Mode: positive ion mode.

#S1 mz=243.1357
83.062 (6)[C4H7N2+] 84.045 (46)[C4H6NO+] 84.961 (7) 85.029 (62)[C4H5O2+] 91.055 (21)[C7H7+] 97.992 (6)
114.092 (5)[C6H12NO+] 124.010 (18) 129.067 (7)[C5H9N2O2+] 130.051 (100)[C5H8NO3+] 142.019 (20) 144.100 (7)
147.079 (9) 160.031 (21) 178.040 (6) 187.097 (5)[C9H15O4+ loss of C2H4N2] 199.031 (4) 203.033 (8)
221.046 (15)
Which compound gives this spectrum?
C11H19N2O4+; most likely C11H18N2O4 as [M+H]+. No structure assigned. Likely class: Carboxylic acids and derivatives. Retention 2.0 min.
Ranked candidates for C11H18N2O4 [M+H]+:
- 5-amino-2-(hex-2-enoylamino)-5-oxopentanoic acid, CCCC=CC(=O)NC(CCC(N)=O)C(=O)O (in silico) 0.19
- none of these 0.81

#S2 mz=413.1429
120.066 (4)[C4H10NO3+ from *NC(C(=O)O)C(C)O] 136.063 (100) 137.065 (8) 162.042 (56) 163.045 (5) 281.101 (31)[C10H13N6O4+ from *n1cnc2c(NC(=O)NC(C(=O)O)C(C)O)ncnc21]
Annotation?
[M+H]+, C15H20N6O8, C(=O)(O)C(NC(=O)Nc1ncnc2c1ncn2C1OC(CO)C(O)C1O)C(C)O, N6-Threonylcarbamoyladenosine [level 2]. Class: Nucleosides, nucleotides, and analogues / Purine nucleosides. Retention 2.1 min.

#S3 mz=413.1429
120.067 (5)[C4H10NO3+ from *NC(C(=O)O)C(C)O] 136.063 (100)[C5H6N5+ protonated adenine] 137.064 (8) 162.043 (70)[C6H4N5O+] 163.043 (6) 281.101 (34)[C10H13N6O4+ from *n1cnc2c(NC(=O)NC(C(=O)O)C(C)O)ncnc21]
282.106 (5)
Which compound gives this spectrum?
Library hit: N6-Threonylcarbamoyladenosine; C15H20N6O8; [M+H]+; CC(O)C(NC(=O)Nc1ncnc2c1ncn2C1OC(CO)C(O)C1O)C(=O)O. Compound class: Nucleosides, nucleotides, and analogues / Purine nucleosides. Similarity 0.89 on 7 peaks. Retention 2.2 min.

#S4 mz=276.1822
85.029 (74)[C4H5O2+] 120.082 (5)[C8H10N+] 137.061 (5)[C8H9O2+] 144.103 (18)[C7H14NO2+] 158.929 (12) 161.047 (7)[C6H9O5+]
176.940 (9) 194.952 (9) 198.933 (14) 216.942 (27) 217.109 (5)[C10H17O5+ loss of C3H9N] 217.942 (4)
234.953 (100) 235.953 (13) 236.952 (13) 252.964 (25) 254.966 (4) 258.969 (7)
276.182 (36)[C13H26NO5+ (precursor)]
Annotation?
CAR 6:0;O, C13H25NO5, [M+H]+; acylcarnitine by its class-specific fragments. The places of the oxygens and of any double bond are not determined. Retention 2.3 min.

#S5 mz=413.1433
136.063 (100) 137.066 (5) 162.042 (69)[C6H4N5O+] 163.044 (5) 281.101 (31)[C10H13N6O4+ from *n1cnc2c(NC(=O)NC(C(=O)O)C(C)O)ncnc21] 282.103 (5)
What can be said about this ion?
Level 2: N6-Threonylcarbamoyladenosine | C15H20N6O8 | [M+H]+ | CC(O)C(NC(=O)Nc1ncnc2c1ncn2C1OC(CO)C(O)C1O)C(=O)O. Class: Nucleosides, nucleotides, and analogues > Purine nucleosides. Retention 2.3 min.

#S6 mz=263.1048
84.960 (20) 85.029 (22)[C4H5O2+] 98.987 (23) 102.970 (8) 103.054 (10)[C8H7+] 105.033 (9)[C7H5O+]
116.072 (17)[C5H10NO2+] 116.998 (17) 120.082 (52)[C8H10N+] 130.067 (61)[C9H8N+] 132.046 (41)[C8H6NO+] 135.008 (12)
144.993 (43) 157.078 (100)[C10H9N2+] 158.062 (94)[C10H8NO+] 159.064 (8) 163.004 (43) 175.088 (91)[C10H11N2O+ loss of C3H4O3]
176.089 (9) 181.016 (24) 221.094 (14)[C11H13N2O3+ loss of C2H2O] 244.939 (9)
What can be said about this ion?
C13H15N2O4+; most likely C13H14N2O4 as [M+H]+. No structure assigned. Retention 2.3 min.
Ranked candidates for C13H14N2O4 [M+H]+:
- 2-acetamido-3-(2-oxo-1,3-dihydroindol-3-yl)propanoic acid, CC(=O)NC(CC1C(=O)Nc2ccccc21)C(=O)O 0.30
- CC(=O)N1C(C(=O)O)CC2(O)c3ccccc3NC12 0.15
- none of these 0.55

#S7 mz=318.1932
70.065 (11)[C4H8N+] 83.085 (12)[C6H11+] 84.081 (12)[C5H10N+] 85.029 (100)[C4H5O2+] 102.092 (86)[C5H12NO+] 111.081 (15)[C7H11O+]
121.065 (10)[C8H9O+] 123.117 (32)[C9H15+] 128.109 (13)[C7H14NO+] 139.077 (67)[C8H11O2+] 144.103 (29)[C7H14NO2+] 150.064 (11)
157.087 (85)[C8H13O3+] 175.098 (15)[C8H15O4+] 209.045 (10) 214.919 (10) 234.961 (16) 241.109 (23)[C12H17O5+ loss of C3H11NO]
250.939 (15) 259.121 (12)[C12H19O6+ loss of C3H9N] 316.219 (12) 318.193 (54)[C15H28NO6+ (precursor)]
Which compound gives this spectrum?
Lipid: CAR 8:1;O2 (C15H27NO6, [M+H]+). The places of the oxygens and of any double bond are not determined. Retention 2.4 min.

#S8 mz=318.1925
83.086 (15)[C6H11+] 85.029 (100)[C4H5O2+] 86.032 (6) 93.072 (6)[C7H9+] 102.091 (23)[C5H12NO+] 111.082 (17)[C7H11O+]
121.066 (11)[C8H9O+] 123.118 (7)[C9H15+] 129.081 (5) 139.076 (53)[C8H11O2+] 140.080 (6) 144.103 (23)[C7H14NO2+]
149.061 (5)[C9H9O2+] 157.087 (79)[C8H13O3+] 158.089 (7) 158.930 (5) 175.097 (22)[C8H15O4+] 209.048 (6)
241.110 (11)[C12H17O5+ loss of C3H11NO] 259.120 (12)[C12H19O6+ loss of C3H9N] 316.215 (11) 318.193 (48)[C15H28NO6+ (precursor)]
Which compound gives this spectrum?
[M+H]+ of CAR 8:1;O2, C15H27NO6 (rule-based lipid annotation). Retention 2.4 min.

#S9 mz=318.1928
83.086 (21)[C6H11+] 85.029 (100)[C4H5O2+] 86.032 (5) 93.071 (7)[C7H9+] 105.033 (4)[C7H5O+] 111.082 (33)[C7H11O+]
121.066 (10)[C8H9O+] 129.090 (7) 139.076 (60)[C8H11O2+] 144.103 (29)[C7H14NO2+] 149.061 (6)[C9H9O2+] 157.087 (96)[C8H13O3+]
158.090 (8) 158.931 (5) 175.098 (31)[C8H15O4+] 209.047 (7) 213.114 (5)[C11H17O4+] 234.958 (5)
241.108 (21)[C12H17O5+ loss of C3H11NO] 259.118 (14)[C12H19O6+ loss of C3H9N] 316.214 (8) 318.192 (60)[C15H28NO6+ (precursor)]
Annotation?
Lipid: CAR 8:1;O2 (C15H27NO6, [M+H]+). Retention 2.5 min.

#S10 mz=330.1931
85.028 (60)[C4H5O2+] 95.085 (22)[C7H11+] 97.993 (6) 105.034 (16)[C7H5O+] 105.071 (16)[C8H9+] 123.081 (100)[C8H11O+]
144.103 (20)[C7H14NO2+] 149.060 (34)[C9H9O2+] 151.077 (81)[C9H11O2+] 152.079 (10) 154.087 (24)[C8H12NO2+] 169.088 (14)[C9H13O3+]
203.061 (7) 211.030 (10) 216.091 (6) 225.112 (13)[C12H17O4+] 229.040 (21) 234.103 (8)
247.050 (16) 253.110 (8)[C13H17O5+ loss of C3H11NO] 257.117 (7) 330.192 (71)[C16H28NO6+ (precursor)]
Identity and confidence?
acylcarnitine; CAR 9:2;O2; C16H27NO6; [M+H]+. Retention 2.7 min.

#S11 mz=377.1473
107.052 (5) 116.071 (5)[C5H10NO2+] 120.081 (6)[C8H10N+] 149.060 (10)[C9H9O2+] 171.075 (7) 172.088 (16)[C10H10N3+]
216.076 (7) 231.056 (4) 243.056 (5) 243.089 (100) 244.091 (12) 359.134 (4)
377.148 (36)[C17H21N4O6+ (precursor)]
What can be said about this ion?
Best structure, with high confidence: Riboflavin, Cc1cc2nc3c(=O)[nH]c(=O)nc-3n(CC(O)C(O)C(O)CO)c2cc1C (C17H20N4O6, [M+H]+). Likely class: Pteridines and derivatives. Retention 2.8 min.
Ranked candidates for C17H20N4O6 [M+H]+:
- Riboflavin, Cc1cc2nc3c(=O)[nH]c(=O)nc-3n(CC(O)C(O)C(O)CO)c2cc1C 0.91
- none of these 0.09

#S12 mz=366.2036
85.028 (7)[C4H5O2+] 86.097 (18)[C5H12N+] 95.087 (7)[C7H11+] 120.082 (23)[C8H10N+] 130.066 (100)[C9H8N+] 137.133 (26)[C10H17+]
142.017 (7) 147.049 (6) 155.108 (7)[C9H15O2+] 166.088 (20)[C9H12NO2+] 172.080 (5) 176.072 (41)[C10H10NO2+]
201.121 (10) 207.114 (8)[C11H15N2O2+] 250.942 (5) 253.121 (13)[C12H17N2O4+] 255.091 (7) 266.065 (5)
295.096 (6)
Best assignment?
C18H28N3O5+; most likely C18H27N3O5 as [M+H]+. No structure assigned. Likely class: Polypeptides. Retention 2.9 min.
Ranked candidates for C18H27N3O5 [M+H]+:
- Leu-Ser-Phe, CC(C)CC(N)C(=O)NC(CO)C(=O)NC(Cc1ccccc1)C(=O)O 0.15
- Ile-Ser-Phe, CCC(C)C(N)C(=O)NC(CO)C(=O)NC(Cc1ccccc1)C(=O)O 0.07
- none of these 0.78

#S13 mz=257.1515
83.060 (4)[C4H7N2+] 83.085 (7)[C6H11+] 84.045 (41)[C4H6NO+] 85.028 (10)[C4H5O2+] 102.056 (6)[C4H8NO2+] 111.081 (11)[C7H11O+]
119.084 (5) 128.107 (4)[C7H14NO+] 129.067 (6)[C5H9N2O2+] 130.051 (100)[C5H8NO3+] 131.057 (8) 147.077 (15)[C5H11N2O3+]
181.052 (5) 198.999 (11) 216.944 (6) 231.055 (5) 234.952 (22) 240.194 (4)
252.964 (6)
Best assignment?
C12H21N2O4+; most likely C12H20N2O4 as [M+H]+. No structure assigned. Likely class: Carboxylic acids and derivatives. Retention 2.9 min.
Ranked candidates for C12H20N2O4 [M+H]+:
- N(2)-[(2E)-3-methylhex-2-enoyl]-glutamine, CCCC(C)=CC(=O)NC(CCC(N)=O)C(=O)O 0.15
- 5-amino-2-(hept-2-enoylamino)-5-oxopentanoic acid, CCCCC=CC(=O)NC(CCC(N)=O)C(=O)O (in silico) 0.14
- none of these 0.71

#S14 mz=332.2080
85.029 (76)[C4H5O2+] 97.102 (17)[C7H13+] 105.034 (18)[C7H5O+] 107.088 (16)[C8H11+] 125.096 (57)[C8H13O+] 135.081 (10)[C9H11O+]
144.105 (23) 149.062 (100)[C9H9O2+] 150.064 (11) 153.092 (37)[C9H13O2+] 155.072 (94)[C8H11O3+] 156.076 (12)
171.104 (56)[C9H15O3+] 189.114 (27)[C9H17O4+] 213.045 (26) 227.129 (19)[C12H19O4+] 231.056 (71) 249.066 (59)
250.942 (14) 255.124 (14)[C13H19O5+ loss of C3H11NO] 273.135 (17)[C13H21O6+ loss of C3H9N] 332.208 (79)[C16H30NO6+ (precursor)]
Identity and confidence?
The ion is C16H30NO6+. Retention 3.0 min.

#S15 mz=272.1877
83.086 (9)[C6H11+] 85.029 (100)[C4H5O2+] 144.103 (9)[C7H14NO2+] 213.114 (21)[C11H17O4+ loss of C3H9N] 272.188 (25)[C14H26NO4+ (precursor)]
What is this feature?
Lipid: CAR 7:1 (C14H25NO4, [M+H]+). Retention 3.0 min.

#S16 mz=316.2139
84.083 (5)[C5H10N+] 85.029 (49)[C4H5O2+] 105.035 (12)[C7H5O+] 127.113 (100)[C8H15O+] 128.115 (9) 139.114 (5)[C9H15O+]
144.102 (14)[C7H14NO2+] 149.061 (34)[C9H9O2+] 155.109 (49)[C9H15O2+] 156.110 (4) 157.051 (20)[C7H9O4+] 188.072 (7)
217.074 (4) 250.939 (6) 257.140 (9)[C13H21O5+ loss of C3H9N] 316.213 (35)[C16H30NO5+ (precursor)]
Best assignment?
[M+H]+ of CAR 9:1;O, C16H29NO5 (rule-based lipid annotation). Retention 3.1 min.

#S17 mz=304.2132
83.086 (5)[C6H11+] 85.029 (100)[C4H5O2+] 103.038 (5)[C4H7O3+] 125.097 (9)[C8H13O+] 144.103 (18)[C7H14NO2+] 145.051 (17)[C6H9O4+]
146.061 (6)[C9H8NO+] 188.072 (4) 227.131 (9)[C12H19O4+ loss of C3H11NO] 304.214 (46)[C15H30NO5+ (precursor)]
Annotation?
Level 3: CAR 8:0;O | C15H29NO5 | [M+H]+. Retention 3.2 min.

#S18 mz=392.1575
85.028 (7)[C4H5O2+] 107.086 (13)[C8H11+] 109.103 (4)[C8H13+] 119.086 (8)[C9H11+] 123.119 (7) 125.097 (4)[C8H13O+]
135.081 (30)[C9H11O+] 137.097 (31)[C9H13O+] 147.118 (8)[C11H15+] 159.028 (6) 163.077 (100)[C10H11O2+] 164.080 (11)
181.088 (47)[C10H13O3+] 182.091 (4) 183.103 (8)[C10H15O3+] 199.098 (7)[C10H15O4+] 201.117 (11) 229.145 (5)[C12H21O4+]
235.120 (20)[C10H19O6+] 250.942 (5) 263.115 (6)[C11H19O7+] 390.249 (17)
What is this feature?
C16H26NO10+; most likely C16H22O10 as [M+NH4]+. No structure assigned. Retention 3.2 min.

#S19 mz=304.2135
83.086 (4)[C6H11+] 85.029 (100)[C4H5O2+] 86.032 (5) 103.040 (5)[C4H7O3+] 125.097 (5)[C8H13O+] 144.103 (17)[C7H14NO2+]
145.051 (13)[C6H9O4+] 227.129 (8)[C12H19O4+ loss of C3H11NO] 245.141 (4)[C12H21O5+ loss of C3H9N] 304.213 (38)[C15H30NO5+ (precursor)]
Which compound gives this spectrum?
acylcarnitine; CAR 8:0;O; C15H29NO5; [M+H]+. Retention 3.2 min.

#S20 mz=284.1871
81.071 (4)[C6H9+] 85.029 (100)[C4H5O2+] 86.032 (4) 95.085 (19)[C7H11+] 123.081 (5)[C8H11O+] 144.103 (12)[C7H14NO2+]
225.115 (12)[C12H17O4+ loss of C3H9N] 284.188 (18)[C15H26NO4+ (precursor)]
What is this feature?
[M+H]+ of CAR 8:2, C15H25NO4 (rule-based lipid annotation). Double-bond position and branching are not determined. Retention 3.2 min.

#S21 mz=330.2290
81.071 (11)[C6H9+] 85.029 (77)[C4H5O2+] 105.035 (18)[C7H5O+] 107.052 (8) 107.086 (15)[C8H11+] 109.102 (39)[C8H13+]
123.119 (14)[C9H15+] 131.084 (6) 133.101 (40)[C10H13+] 139.112 (18)[C9H15O+] 143.097 (9) 144.102 (18)[C7H14NO2+]
145.053 (10) 149.061 (100)[C9H9O2+] 151.113 (44)[C10H15O+] 167.106 (15) 175.110 (7) 202.110 (14)[C9H16NO4+]
253.145 (16)[C14H21O4+ loss of C3H11NO] 269.036 (7) 328.216 (20) 330.231 (64)[C17H32NO5+ (precursor)]
What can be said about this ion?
acylcarnitine; CAR 10:1;O; C17H31NO5; [M+H]+. The places of the oxygens and of any double bond are not determined. Retention 3.2 min.

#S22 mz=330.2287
85.028 (75)[C4H5O2+] 105.033 (27)[C7H5O+] 105.072 (9) 107.087 (16)[C8H11+] 109.102 (22)[C8H13+] 123.118 (22)[C9H15+]
133.103 (38)[C10H13+] 139.114 (14) 144.102 (24)[C7H14NO2+] 145.052 (19)[C6H9O4+] 149.061 (100)[C9H9O2+] 149.097 (9)[C10H13O+]
151.113 (27)[C10H15O+] 157.049 (8) 167.108 (19)[C10H15O2+] 202.110 (25)[C9H16NO4+] 225.046 (8) 245.110 (10)
253.144 (10)[C14H21O4+ loss of C3H11NO] 282.172 (12)[C15H24NO4+ loss of C2H8O] 328.214 (13) 330.229 (52)[C17H32NO5+ (precursor)]
What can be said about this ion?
Level 3: CAR 10:1;O | C17H31NO5 | [M+H]+. Retention 3.2 min.

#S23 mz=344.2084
85.029 (100)[C4H5O2+] 91.055 (14)[C7H7+] 93.070 (8)[C7H9+] 95.086 (49)[C7H11+] 105.072 (6)[C8H9+] 109.102 (9)[C8H13+]
119.086 (74)[C9H11+] 120.089 (8) 123.082 (5)[C8H11O+] 129.074 (5) 137.097 (87)[C9H13O+] 138.100 (7)
144.103 (32)[C7H14NO2+] 147.082 (67)[C10H11O+] 165.093 (63)[C10H13O2+] 166.097 (7) 239.129 (53)[C13H19O4+] 243.055 (6)
261.067 (9) 267.124 (12)[C14H19O5+ loss of C3H11NO] 285.133 (12)[C14H21O6+ loss of C3H9N] 344.209 (88)[C17H30NO6+ (precursor)]
What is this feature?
Level 3: CAR 10:2;O2 | C17H29NO6 | [M+H]+. Retention 3.3 min.

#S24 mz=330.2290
81.070 (24)[C6H9+] 85.028 (100)[C4H5O2+] 105.035 (12)[C7H5O+] 107.087 (10)[C8H11+] 109.103 (22)[C8H13+] 123.118 (79)[C9H15+]
133.102 (13)[C10H13+] 139.113 (17)[C9H15O+] 144.103 (32)[C7H14NO2+] 149.061 (65)[C9H9O2+] 151.114 (14)[C10H15O+] 153.129 (15)[C10H17O+]
157.050 (15)[C7H9O4+] 167.107 (23)[C10H15O2+] 170.061 (19) 184.045 (13) 189.056 (10) 243.060 (10)
255.161 (10)[C14H23O4+ loss of C3H9NO] 261.066 (13) 328.212 (17) 330.229 (59)[C17H32NO5+ (precursor)]
Best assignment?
Level 3: CAR 10:1;O | C17H31NO5 | [M+H]+. The places of the oxygens and of any double bond are not determined. Retention 3.3 min.

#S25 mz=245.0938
115.055 (18)[C9H7+] 142.066 (16)[C10H8N+] 170.061 (100)[C11H8NO+ loss of C2H5NO2] 171.064 (9)
Which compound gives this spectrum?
C13H13N2O3+; most likely C13H12N2O3 as [M+H]+. No structure assigned. Likely class: Carboxylic acids and derivatives. Retention 3.4 min.
Ranked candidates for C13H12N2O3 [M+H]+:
- Indolyl-3-acryloylglycine, O=C(O)CNC(=O)C=Cc1c[nH]c2ccccc12 0.30
- 2-[3-(1H-indol-2-yl)prop-2-enoylamino]acetic acid, O=C(O)CNC(=O)C=Cc1cc2ccccc2[nH]1 0.18
- none of these 0.52

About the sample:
Sample origin: Homo sapiens
Instrument: impact
Preparation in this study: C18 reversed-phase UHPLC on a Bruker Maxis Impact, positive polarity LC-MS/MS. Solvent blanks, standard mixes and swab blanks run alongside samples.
Material: Urine
Clinical group: type 1 diabetes
Method: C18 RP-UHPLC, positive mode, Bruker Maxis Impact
Dataset: SEED - Disease-associated microbial species, for disease diagnosis and preventionof Type I diabetes
Tags: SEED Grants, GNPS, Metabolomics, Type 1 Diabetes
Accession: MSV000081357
